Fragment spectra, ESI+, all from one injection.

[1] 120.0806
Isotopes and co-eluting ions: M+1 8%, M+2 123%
120.0806=100 [C8H10N+ (precursor)]
103.0541=51 [C8H7+ (NH3 lost)]
93.0697=10 [C7H9+ (HCN lost)]
91.0542=5 [C7H7+ (CH3N lost)]
77.0384=3 [C6H5+ (C2H5N lost)]
56.0494=2 [C3H6N+ (C5H4 lost)]
The ion is C8H10N+. Confidence 1.00. Retention time: 5.1 min. CE 50.

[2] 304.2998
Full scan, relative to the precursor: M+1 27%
304.3003=29 [C21H38N+ (precursor)]
245.1281=19
217.1342=7
212.2367=21 [C14H30N+ (C7H8 lost)]
120.0809=7 [C8H10N+]
98.0598=9
91.0542=100 [C7H7+]
58.0650=34 [C3H8N+]
[M]+ of C21H38N: Benzododecinium, CCCCCCCCCCCC[N+](C)(C)Cc1ccccc1, or an isomer much like it. Likely class: Benzene and substituted derivatives. Confidence 0.98. Retention time: 5.1 min. CE 50.
Candidates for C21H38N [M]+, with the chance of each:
Benzododecinium, CCCCCCCCCCCC[N+](C)(C)Cc1ccccc1: 0.98
not listed: 0.02

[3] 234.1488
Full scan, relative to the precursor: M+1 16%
234.1489=14 [C14H20NO2+ (precursor)]
188.1434=51 [C13H18N+ (CH2O2 lost)]
146.0960=10 [C10H12N+ (C4H8O2 lost)]
132.0807=38 [C9H10N+]
129.0698=10 [C10H9+]
120.0807=23 [C8H10N+]
119.0729=31 [C8H9N+•]
118.0651=6 [C8H8N+]
117.0574=5
105.0698=100 [C8H9+]
103.0542=14 [C8H7+]
91.0543=8 [C7H7+]
86.0962=16 [C5H12N+]
69.0698=10 [C5H9+]
The ion is C14H20NO2+. Confidence 1.00. Retention time: 5.1 min. CE 50.

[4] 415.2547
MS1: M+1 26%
199.1071=8 [C9H15N2O3+]
197.1280=7 [C10H17N2O2+]
171.1126=12 [C8H15N2O2+]
169.1334=16 [C9H17N2O+]
86.0966=5 [C5H12N+]
74.0599=12 [C3H8NO+]
72.0807=33 [C4H10N+]
70.0650=100 [C4H8N+]
C19H35N4O6+; most likely C19H34N4O6 as [M+H]+. No structure assigned. Likely class: Polypeptides. Confidence 1.00. Retention time: 5.1 min. CE 50.
Candidates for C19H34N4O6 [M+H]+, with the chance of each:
CC(C)C(NC(=O)C(NC(=O)C1CCCN1C(=O)C(N)C(C)O)C(C)C)C(=O)O (in silico): 0.21
not listed: 0.79

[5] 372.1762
255.1646=8
196.1163=7
156.0850=18
155.0815=27 [C7H11N2O2+]
132.1017=10 [C6H14NO2+]
128.0904=26
127.0864=50 [C6H11N2O+]
118.0860=15 [C5H12NO2+]
102.0554=7 [C4H8NO2+]
86.0963=38 [C5H12N+]
84.0443=45 [C4H6NO+]
72.0806=18 [C4H10N+]
71.0683=26
70.0650=100 [C4H8N+]
The ion is C16H26N3O7+. Confidence 0.95. Retention time: 5.1 min. CE 50.

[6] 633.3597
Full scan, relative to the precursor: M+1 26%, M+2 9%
263.1385=7 [C14H19N2O3+]
254.1521=6
155.0820=24 [C7H11N2O2+]
127.0861=34 [C6H11N2O+]
88.9861=5 [C2HO4+]
72.0807=8 [C4H10N+]
70.0650=100 [C4H8N+]
The ion is C31H49N6O8+. Likely class: Polypeptides. Confidence 0.91. Retention time: 5.1 min. CE 50.

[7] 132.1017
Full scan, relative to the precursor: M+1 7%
86.0963=100 [C5H12N+ (CH2O2 lost)]
44.0494=12 [C2H6N+ (C4H8O2 lost)]
Tentative: Leucine (C6H13NO2, [M+H]+), CC(C)CC(N)C(=O)O, or a close isomer. The isomer Norleucine (CCCCC(N)C(=O)O) fits about as well. (Organic acids and derivatives / Carboxylic acids and derivatives). Retention time: 5.1 min. CE 50.

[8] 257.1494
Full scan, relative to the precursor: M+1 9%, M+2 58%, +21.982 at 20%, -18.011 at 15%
198.1216=11
197.1181=8
170.1376=6
169.1350=5
168.1215=4
126.0546=18 [C6H8NO2+]
112.1123=10 [C7H14N+]
98.0964=100 [C6H12N+]
98.0601=92 [C5H8NO+]
72.0806=6 [C4H10N+]
70.0651=47 [C4H8N+]
The ion is C12H21N2O4+. Likely class: Carboxylic acids and derivatives. Confidence 0.90. Retention time: 5.2 min. CE 50.
Candidates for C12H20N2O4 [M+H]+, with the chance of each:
CCC(C)C(NC(=O)C1CCCN1C=O)C(=O)O (in silico): 0.06
CC(C)CC(NC(=O)C1CCCN1C=O)C(=O)O (in silico): 0.04
not listed: 0.90

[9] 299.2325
299.2335=15 [C16H31N2O3+ (precursor)]
154.1589=44 [C10H20N+]
140.1432=100 [C9H18N+]
98.0969=9 [C6H12N+]
86.0963=12 [C5H12N+]
84.0804=29 [C5H10N+]
72.0810=7 [C4H10N+]
70.0651=12 [C4H8N+]
69.0697=15 [C5H9+]
57.0698=13 [C4H9+]
55.0544=5 [C4H7+]
C16H31N2O3+; most likely C16H30N2O3 as [M+H]+. No structure assigned. Confidence 0.94. Retention time: 5.1 min. CE 50.
Candidates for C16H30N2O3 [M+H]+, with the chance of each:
CC(C)CC(NC(=O)C(C(C)C)N1CCCCC1)C(=O)O: 0.07
CCC(C)C(NC(=O)C(C(C)C)N1CCCCC1)C(=O)O (in silico): 0.07
not listed: 0.86

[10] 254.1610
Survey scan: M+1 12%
254.1610=33 [C11H20N5O2+ (precursor)]
195.1126=100 [C10H15N2O2+ (CH5N3 lost)]
194.1288=8 [C10H16N3O+ (CH4N2O lost)]
167.1178=19 [C9H15N2O+ (C2H5N3O lost)]
125.0708=17 [C6H9N2O+]
98.0599=13 [C5H8NO+]
70.0650=17 [C4H8N+]
The ion is C11H20N5O2+. Likely class: Carboxylic acids and derivatives. Confidence 1.00. Retention time: 5.1 min. CE 50.

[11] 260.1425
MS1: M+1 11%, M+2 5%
260.1428=14 [C11H22N3O2S+ (precursor)]
243.1161=50 [C11H19N2O2S+ (NH3 lost)]
195.1127=100 [C10H15N2O2+ (CH7NS lost)]
177.1021=10 [C10H13N2O+ (CH9NOS lost)]
167.1177=14 [C9H15N2O+ (C2H7NOS lost)]
139.0865=39 [C7H11N2O+]
139.0501=6 [C6H7N2O2+]
129.1023=6 [C6H13N2O+]
112.0755=6 [C6H10NO+]
111.0552=10 [C5H7N2O+]
84.0807=28 [C5H10N+]
84.0443=12 [C4H6NO+]
61.0106=6 [C2H5S+]
56.0494=8 [C3H6N+]
C11H22N3O2S+; most likely C11H21N3O2S as [M+H]+. No structure assigned. Confidence 0.87. Retention time: 5.2 min. CE 50.

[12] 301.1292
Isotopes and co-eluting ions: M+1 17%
301.1295=32 [C15H17N4O3+ (precursor)]
284.1023=5 [C15H14N3O3+ (NH3 lost)]
273.1350=9 [C14H17N4O2+ (CO lost)]
228.1132=19 [C13H14N3O+ (C2H3NO2 lost)]
166.0612=8 [C7H8N3O2+]
136.0757=22 [C8H10NO+]
119.0490=5 [C8H7O+]
110.0712=100 [C5H8N3+]
107.0490=5 [C7H7O+]
95.0603=4 [C5H7N2+]
93.0448=6 [C5H5N2+]
91.0542=6 [C7H7+]
83.0603=13 [C4H7N2+]
82.0525=18
C15H17N4O3+; most likely C15H16N4O3 as [M+H]+. No structure assigned. Likely class: Carboxylic acids and derivatives. Confidence 0.93. Retention time: 5.2 min. CE 50.
Candidates, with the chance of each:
O=C1NC(Cc2cnc[nH]2)C(=O)NC1Cc1ccc(O)cc1 as [M+H]+ (in silico): 0.19
YH dipeptide, NC(Cc1ccc(O)cc1)C(=O)NC(Cc1cnc[nH]1)C(=O)O as [M+H-H2O]+: 0.05
not listed: 0.76

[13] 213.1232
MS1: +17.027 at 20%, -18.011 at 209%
213.1239=13 [C10H17N2O3+ (precursor)]
195.0768=6
116.0702=10 [C5H10NO2+ (C5H7NO lost)]
86.0965=13 [C5H12N+]
84.0444=10 [C4H6NO+]
72.0808=6 [C4H10N+]
70.0650=100 [C4H8N+]
58.0651=6 [C3H8N+]
The ion is C10H17N2O3+. Likely class: Carboxylic acids and derivatives. Confidence 1.00. Retention time: 5.1 min. CE 50.

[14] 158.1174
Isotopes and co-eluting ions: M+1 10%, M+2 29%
158.1173=28 [C8H16NO2+ (precursor)]
112.1120=100 [C7H14N+ (CH2O2 lost)]
102.0547=13
86.0963=6
74.0598=4
71.0854=9
70.0650=26 [C4H8N+ (C4H8O2 lost)]
69.0698=19 [C5H9+ (C3H7NO2 lost)]
56.0494=96 [C3H6N+]
55.0542=4 [C4H7+]
44.0495=24 [C2H6N+]
43.0542=12
42.0338=7 [C2H4N+]
41.0385=11 [C3H5+]
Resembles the [M+H]+ spectrum of Azepane-2-carboxylic acid (O=C(O)C1CCCCCN1, m/z 144.1019); the precursor differs by +CH2. Formula C8H15NO2, [M+H]+. Probably one more CH2 (methylated form or homolog); the site is not known. The formula is firmer than the structure. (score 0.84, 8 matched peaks). Retention time: 5.2 min. CE 50.

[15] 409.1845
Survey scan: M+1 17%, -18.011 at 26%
409.1867=100 [C17H30KN4O5+ (precursor)]
327.0469=43
121.0843=50
120.0811=58 [C8H10N+]
119.9567=36
110.0714=46 [C5H8N3+]
86.0965=60 [C5H12N+]
70.0655=54 [C4H8N+]
C17H30KN4O5+; most likely C17H30N4O5 as [M+K]+. No structure assigned. Likely class: Polypeptides. Another ion of the same compound would help confirm this. Confidence 0.91. Retention time: 5.1 min. CE 50.

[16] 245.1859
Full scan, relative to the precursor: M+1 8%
172.1157=7
104.0529=4
86.0963=100 [C5H12N+]
84.0807=4 [C5H10N+]
70.0650=5 [C4H8N+]
69.0697=11 [C5H9+]
61.0106=9
56.0494=7 [C3H6N+]
C12H25N2O3+; most likely C12H24N2O3 as [M+H]+. No structure assigned. Confidence 0.99. Retention time: 5.1 min. CE 50.

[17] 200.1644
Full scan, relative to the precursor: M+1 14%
200.1641=24 [C11H22NO2+ (precursor)]
154.1590=100 [C10H20N+ (CH2O2 lost)]
112.1118=17 [C7H14N+ (C4H8O2 lost)]
98.0963=26 [C6H12N+]
88.0391=28 [C3H6NO2+]
86.0963=46 [C5H12N+]
84.0807=5 [C5H10N+]
71.0854=44 [C5H11+]
70.0650=11 [C4H8N+]
69.0698=32 [C5H9+]
60.0443=5 [C2H6NO+]
56.0492=11 [C3H6N+]
C11H22NO2+; most likely C11H21NO2 as [M+H]+. No structure assigned. Confidence 0.75. Retention time: 5.1 min. CE 50.

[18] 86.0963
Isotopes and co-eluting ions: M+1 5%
86.0963=73 [C5H12N+ (precursor)]
69.0698=26 [C5H9+ (NH3 lost)]
57.0572=5
44.0494=100 [C2H6N+ (C3H6 lost)]
43.0542=29 [C3H7+ (C2H5N lost)]
42.0338=7 [C2H4N+ (C3H8 lost)]
41.0385=24 [C3H5+ (C2H7N lost)]
The ion is C5H12N+. Possibly formed in the source. Confidence 1.00. Retention time: 5.1 min. CE 50.

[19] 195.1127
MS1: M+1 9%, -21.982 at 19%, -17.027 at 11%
195.1127=100 [C10H15N2O2+ (precursor)]
167.1178=29 [C9H15N2O+ (CO lost)]
154.0738=4
125.0708=34 [C6H9N2O+ (C4H6O lost)]
122.0963=7 [C8H12N+ (C2H3NO2 lost)]
98.0600=33 [C5H8NO+ (C5H7NO lost)]
97.0759=2 [C5H9N2+ (C5H6O2 lost)]
70.0650=45 [C4H8N+]
The ion is C10H15N2O2+. Likely class: Carboxylic acids and derivatives. Confidence 1.00. Retention time: 5.1 min. CE 50.

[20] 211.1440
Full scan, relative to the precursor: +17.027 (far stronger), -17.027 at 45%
211.1439=68 [C11H19N2O2+ (precursor)]
183.1490=32 [C10H19N2O+ (CO lost)]
138.1277=23 [C9H16N+ (C2H3NO2 lost)]
127.0864=74 [C6H11N2O+ (C5H8O lost)]
113.0345=23 [C4H5N2O2+ (C7H14 lost)]
112.0758=25 [C6H10NO+ (C5H9NO lost)]
99.0914=52 [C5H11N2+]
98.0600=76 [C5H8NO+]
85.0396=39 [C3H5N2O+]
84.0807=49 [C5H10N+]
82.0650=24 [C5H8N+]
72.0807=100 [C4H10N+]
70.0650=96 [C4H8N+]
55.0542=14 [C4H7+]
C11H19N2O2+; most likely C11H18N2O2 as [M+H]+. No structure assigned. Likely class: Carboxylic acids and derivatives. Confidence 0.95. Retention time: 5.1 min. CE 50.

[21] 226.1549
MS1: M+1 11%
226.1550=23 [C11H20N3O2+ (precursor)]
209.1284=100 [C11H17N2O2+ (NH3 lost)]
181.1334=9 [C10H17N2O+ (CH3NO lost)]
154.0737=16 [C7H10N2O2+•]
125.0708=65 [C6H9N2O+]
112.0755=5 [C6H10NO+]
84.0807=27 [C5H10N+]
70.0650=51 [C4H8N+]
C11H20N3O2+; most likely C11H19N3O2 as [M+H]+. No structure assigned. Likely class: Carboxylic acids and derivatives. Confidence 0.83. Retention time: 5.1 min. CE 50.
Candidates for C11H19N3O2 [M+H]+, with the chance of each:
NCCCCC1NC(=O)C2CCCN2C1=O: 0.30
not listed: 0.70

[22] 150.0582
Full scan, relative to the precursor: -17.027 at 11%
133.0318=23 [C5H9O2S+ (NH3 lost)]
104.0524=33 [C4H10NS+ (CH2O2 lost)]
102.0552=15 [C4H8NO2+ (CH4S lost)]
87.0263=9 [C4H7S+ (CH5NO2 lost)]
74.0236=8 [C2H4NO2+ (C3H8S lost)]
61.0106=71 [C2H5S+ (C3H7NO2 lost)]
56.0494=100 [C3H6N+ (C2H6O2S lost)]
Methionine, C5H11NO2S, [M+H]+, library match (level 2). SMILES CSCCC(N)C(=O)O. Class: Organic acids and derivatives > Carboxylic acids and derivatives. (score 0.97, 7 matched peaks). Retention time: 5.1 min. CE 50.

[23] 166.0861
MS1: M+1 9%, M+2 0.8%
120.0807=100 [C8H10N+ (CH2O2 lost)]
103.0541=14 [C8H7+ (CH5NO2 lost)]
Phenylalanine, C9H11NO2, [M+H]+, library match (level 2). SMILES NC(Cc1ccccc1)C(=O)O. Class: Organic acids and derivatives / Carboxylic acids and derivatives. Retention time: 5.1 min. CE 50.

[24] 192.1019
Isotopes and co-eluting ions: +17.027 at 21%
192.1019=42 [C11H14NO2+ (precursor)]
146.0962=93 [C10H12N+ (CH2O2 lost)]
129.0698=16 [C10H9+ (CH5NO2 lost)]
128.0624=7
120.0808=14 [C8H10N+ (C3H4O2 lost)]
119.0731=20 [C8H9N+•]
118.0653=14 [C8H8N+ (C3H6O2 lost)]
117.0574=7
107.0497=5 [C7H7O+ (C4H7NO lost)]
105.0698=100 [C8H9+ (C3H5NO2 lost)]
103.0546=11 [C8H7+ (C3H7NO2 lost)]
91.0544=11 [C7H7+]
79.0543=6 [C6H7+]
44.0495=8 [C2H6N+]
The ion is C11H14NO2+. Confidence 1.00. Retention time: 5.1 min. CE 50.

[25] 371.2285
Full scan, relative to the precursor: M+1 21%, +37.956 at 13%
254.1614=12 [C13H22N2O3+•]
195.1127=10 [C10H15N2O2+]
155.0815=41 [C7H11N2O2+]
127.0865=55 [C6H11N2O+]
118.0861=20 [C5H12NO2+]
72.0807=15 [C4H10N+]
70.0650=100 [C4H8N+]
C17H31N4O5+; most likely C17H30N4O5 as [M+H]+. No structure assigned. Likely class: Polypeptides. Confidence 0.99. Retention time: 5.1 min. CE 50.
Candidates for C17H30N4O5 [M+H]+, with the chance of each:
CC(C)C(NC(=O)C(NC(=O)C1CCCN1C(=O)CN)C(C)C)C(=O)O (in silico): 0.22
not listed: 0.78

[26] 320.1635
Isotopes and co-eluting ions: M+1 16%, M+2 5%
217.1367=65 [C10H21N2OS+]
189.1233=11 [C8H17N2O3+]
172.1154=75 [C9H18NS+]
124.1117=11 [C8H14N+]
104.0528=60 [C4H10NS+]
96.0810=4 [C6H10N+]
86.0963=100 [C5H12N+]
71.0853=14 [C5H11+]
69.0698=11 [C5H9+]
61.0105=56 [C2H5S+]
56.0494=60 [C3H6N+]
C13H26N3O4S+; most likely C13H25N3O4S as [M+H]+. No structure assigned. Likely class: Carboxylic acids and derivatives. Confidence 1.00. Retention time: 5.1 min. CE 50.
Candidates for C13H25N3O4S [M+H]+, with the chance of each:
Met-Ile-Gly, CCC(C)C(NC(=O)C(N)CCSC)C(=O)NCC(=O)O: 0.35
Met-Leu-Gly, CSCCC(N)C(=O)NC(CC(C)C)C(=O)NCC(=O)O: 0.08
not listed: 0.57

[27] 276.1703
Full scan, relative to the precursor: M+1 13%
276.1705=18 [C15H22N3O2+ (precursor)]
259.1440=98 [C15H19N2O2+ (NH3 lost)]
231.1492=28 [C14H19N2O+ (CH3NO lost)]
203.0814=9 [C11H11N2O2+ (C4H11N lost)]
186.1276=15 [C13H16N+ (C2H6N2O2 lost)]
175.0865=44 [C10H11N2O+]
130.0651=14 [C9H8N+]
129.1023=9 [C6H13N2O+]
120.0807=70 [C8H10N+]
113.0344=11 [C4H5N2O2+]
112.0756=19 [C6H10NO+]
91.0541=100 [C7H7+]
84.0807=65 [C5H10N+]
67.0542=7 [C5H7+]
C15H22N3O2+; most likely C15H21N3O2 as [M+H]+. No structure assigned. Confidence 0.97. Retention time: 5.1 min. CE 50.
Candidates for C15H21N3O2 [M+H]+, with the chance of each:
3-(4-aminobutyl)-6-benzylpiperazine-2,5-dione, NCCCCC1NC(=O)C(Cc2ccccc2)NC1=O: 0.17
CC(C)(N)CC1NC(=O)C(Cc2ccccc2)NC1=O (in silico): 0.05
not listed: 0.78

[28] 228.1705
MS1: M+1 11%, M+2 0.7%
228.1702=26 [C11H22N3O2+ (precursor)]
211.1441=100 [C11H19N2O2+ (NH3 lost)]
183.1490=29 [C10H19N2O+ (CH3NO lost)]
138.1277=15 [C9H16N+ (C2H6N2O2 lost)]
127.0865=59 [C6H11N2O+]
113.0345=8 [C4H5N2O2+]
112.0756=17 [C6H10NO+]
99.0916=40 [C5H11N2+]
85.0395=19 [C3H5N2O+]
84.0807=48 [C5H10N+]
82.0651=13 [C5H8N+]
72.0807=47 [C4H10N+]
70.0651=6 [C4H8N+]
55.0542=5 [C4H7+]
The ion is C11H22N3O2+. Likely class: Carboxylic acids and derivatives. Confidence 0.97. Retention time: 5.1 min. CE 50.
Candidates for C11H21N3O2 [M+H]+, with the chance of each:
3-(4-aminobutyl)-6-propan-2-ylpiperazine-2,5-dione, CC(C)C1NC(=O)C(CCCCN)NC1=O (in silico): 0.10
not listed: 0.90

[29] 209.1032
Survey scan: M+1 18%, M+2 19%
209.1036=36 [C9H13N4O2+ (precursor)]
181.1339=9
181.1086=19 [C8H13N4O+ (CO lost)]
166.0604=16 [C7H8N3O2+ (C2H5N lost)]
154.0739=22 [C7H10N2O2+•]
136.0867=35 [C7H10N3+ (C2H3NO2 lost)]
125.0708=63 [C6H9N2O+ (C3H4N2O lost)]
110.0712=100 [C5H8N3+ (C4H5NO2 lost)]
95.0605=10 [C5H7N2+]
84.0807=24 [C5H10N+]
84.0443=14 [C4H6NO+]
82.0524=35
81.0448=9 [C4H5N2+]
70.0650=80 [C4H8N+]
The ion is C9H13N4O2+. Confidence 0.99. Retention time: 5.2 min. CE 50.

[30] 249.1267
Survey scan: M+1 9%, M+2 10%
150.0582=7 [C5H12NO2S+ (C5H9NO lost)]
104.0529=20 [C4H10NS+]
72.0807=100 [C4H10N+]
70.0651=6 [C4H8N+]
61.0105=23
56.0494=28 [C3H6N+]
55.0542=15 [C4H7+]
C10H20N2O3S, [M+H]+: CSCCC(NC(=O)C(N)C(C)C)C(=O)O or an isomer (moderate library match). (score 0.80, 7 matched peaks). Retention time: 5.1 min. CE 50.

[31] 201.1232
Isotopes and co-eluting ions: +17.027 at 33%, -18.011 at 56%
173.1288=25 [C8H17N2O2+ (CO lost)]
155.1625=71
128.1068=19 [C7H14NO+ (C2H3NO2 lost)]
101.0708=23 [C4H9N2O+]
98.0962=22 [C6H12N+]
86.0965=100 [C5H12N+]
74.0601=48 [C3H8NO+]
72.0806=80 [C4H10N+]
70.0730=19
70.0652=26 [C4H8N+]
69.0695=23 [C5H9+]
68.0151=18
60.0445=49 [C2H6NO+]
46.9135=17
The ion is C9H17N2O3+. Likely class: Carboxylic acids and derivatives. Confidence 1.00. Retention time: 5.1 min. CE 50.
Candidates, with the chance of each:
CC(C)CC1N=C(O)C(CO)N=C1O as [M+H]+: 0.15
Cyclo-(Ile-Ser), CCC(C)C1NC(=O)C(CO)NC1=O as [M+H]+: 0.07
Serylleucine, CC(C)CC(NC(=O)C(N)CO)C(=O)O as [M+H-H2O]+: 0.05
Ser-Ile, CCC(C)C(NC(=O)C(N)CO)C(=O)O as [M+H-H2O]+: 0.04
not listed: 0.69

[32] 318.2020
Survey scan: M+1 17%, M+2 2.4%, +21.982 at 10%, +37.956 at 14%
173.1285=35 [C8H17N2O2+]
159.1127=70 [C7H15N2O2+]
128.1068=6 [C7H14NO+]
114.0912=17 [C6H12NO+]
101.0711=6 [C4H9N2O+]
87.0553=16 [C3H7N2O+]
86.0963=35 [C5H12N+]
74.0598=10 [C3H8NO+]
72.0807=100 [C4H10N+]
60.0443=36 [C2H6NO+]
56.0495=4 [C3H6N+]
55.0543=7 [C4H7+]
C14H28N3O5+; most likely C14H27N3O5 as [M+H]+. No structure assigned. Confidence 1.00. Retention time: 5.1 min. CE 50.
Candidates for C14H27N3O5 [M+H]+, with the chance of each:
Ser-Val-Leu, CC(C)CC(NC(=O)C(NC(=O)C(N)CO)C(C)C)C(=O)O: 0.12
Ser-Leu-Val, CC(C)CC(NC(=O)C(N)CO)C(=O)NC(C(=O)O)C(C)C: 0.06
Ser-Val-Ile, CCC(C)C(NC(=O)C(NC(=O)C(N)CO)C(C)C)C(=O)O: 0.04
not listed: 0.78

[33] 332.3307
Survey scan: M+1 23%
332.3310=41 [C23H42N+ (precursor)]
240.2685=24 [C16H34N+ (C7H8 lost)]
187.1441=6
91.0541=100 [C7H7+]
86.0963=17 [C5H12N+]
74.0599=6
58.0650=39 [C3H8N+]
The ion is C23H42N+. Likely class: Benzene and substituted derivatives. Confidence 1.00. Retention time: 5.1 min. CE 50.

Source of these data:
Organism or sample type: Escherichia coli
MS platform: Thermo Orbitrap Exploris 240
Sample metadata: strain: clinical isolate; treatment: untreated growth control; time: 0 h; material: culture supernatant
Project: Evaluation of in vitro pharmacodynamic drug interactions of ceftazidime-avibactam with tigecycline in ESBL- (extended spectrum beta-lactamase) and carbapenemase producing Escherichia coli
